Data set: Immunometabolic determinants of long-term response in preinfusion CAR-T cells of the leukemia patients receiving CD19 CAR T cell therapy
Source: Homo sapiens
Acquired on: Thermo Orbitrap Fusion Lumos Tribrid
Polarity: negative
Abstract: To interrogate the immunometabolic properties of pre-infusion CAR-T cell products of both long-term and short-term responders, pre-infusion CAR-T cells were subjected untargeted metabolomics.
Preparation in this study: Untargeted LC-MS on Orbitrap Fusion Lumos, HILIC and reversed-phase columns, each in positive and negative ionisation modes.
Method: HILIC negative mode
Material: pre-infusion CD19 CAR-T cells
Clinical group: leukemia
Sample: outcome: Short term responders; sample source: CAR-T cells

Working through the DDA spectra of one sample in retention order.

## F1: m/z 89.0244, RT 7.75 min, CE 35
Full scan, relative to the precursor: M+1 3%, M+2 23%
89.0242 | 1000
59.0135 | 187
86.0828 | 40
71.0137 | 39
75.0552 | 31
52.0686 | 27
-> Ion C3H5O3-, likely [M-H]- of C3H6O3; structure open. Likely class: Organooxygen compounds. Estimated probability 0.93.
Assigned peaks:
59.0135 = C2H3O2- loss of CH2O
71.0137 = C3H3O2- loss of H2O
89.0242 = C3H5O3- precursor
Ranked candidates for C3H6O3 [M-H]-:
3-hydroxypropionic acid, O=C(O)CCO (0.30)
Dihydroxyacetone, O=C(CO)CO (0.10)
2-methyloxirane-2,3-diol, CC1(O)OC1O (0.09)
not listed (0.51)

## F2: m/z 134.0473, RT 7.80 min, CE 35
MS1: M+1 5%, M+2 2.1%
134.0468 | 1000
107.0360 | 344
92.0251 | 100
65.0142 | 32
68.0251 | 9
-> C5H5N5, seen as [M-H]-; assigned to Adenine, Nc1nc[nH]c2ncnc1-2. Estimated probability 0.95.
Assigned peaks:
65.0142 = C3HN2- loss of C2H3N3
92.0251 = C4H2N3- loss of CH2N2
107.0360 = C4H3N4- loss of HCN
134.0468 = C5H4N5- precursor
Ranked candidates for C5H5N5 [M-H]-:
Adenine, Nc1nc[nH]c2ncnc1-2 (0.95)
not listed (0.05)

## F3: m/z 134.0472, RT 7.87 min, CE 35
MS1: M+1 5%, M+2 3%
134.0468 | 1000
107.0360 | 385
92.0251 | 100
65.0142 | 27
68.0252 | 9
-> C5H5N5, seen as [M-H]-; assigned to Adenine, Nc1nc[nH]c2ncnc1-2. Estimated probability 0.95.
Assigned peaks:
65.0142 = C3HN2- loss of C2H3N3
92.0251 = C4H2N3- loss of CH2N2
107.0360 = C4H3N4- loss of HCN
134.0468 = C5H4N5- precursor
Ranked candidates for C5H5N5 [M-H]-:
Adenine, Nc1nc[nH]c2ncnc1-2 (0.95)
not listed (0.05)

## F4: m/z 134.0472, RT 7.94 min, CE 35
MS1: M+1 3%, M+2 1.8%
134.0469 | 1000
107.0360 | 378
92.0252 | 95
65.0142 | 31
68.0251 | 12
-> C5H5N5, seen as [M-H]-; assigned to Adenine, Nc1nc[nH]c2ncnc1-2. Estimated probability 0.95.
Assigned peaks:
65.0142 = C3HN2- loss of C2H3N3
92.0252 = C4H2N3- loss of CH2N2
107.0360 = C4H3N4- loss of HCN
134.0469 = C5H4N5- precursor
Ranked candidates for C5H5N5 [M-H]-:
Adenine, Nc1nc[nH]c2ncnc1-2 (0.95)
not listed (0.05)

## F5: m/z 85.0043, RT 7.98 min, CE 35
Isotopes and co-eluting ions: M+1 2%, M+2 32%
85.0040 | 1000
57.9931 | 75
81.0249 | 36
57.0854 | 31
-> Ion C2HN2O2-, likely [M-H]- of C2H2N2O2; structure open. Estimated probability 0.92.
Assigned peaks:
57.9931 = CNO2- loss of HCN
85.0040 = C2HN2O2- precursor
Ranked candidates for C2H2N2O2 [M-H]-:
1-cyano-N-hydroxyformamide, N#CC(=O)NO (0.28)
not listed (0.72)
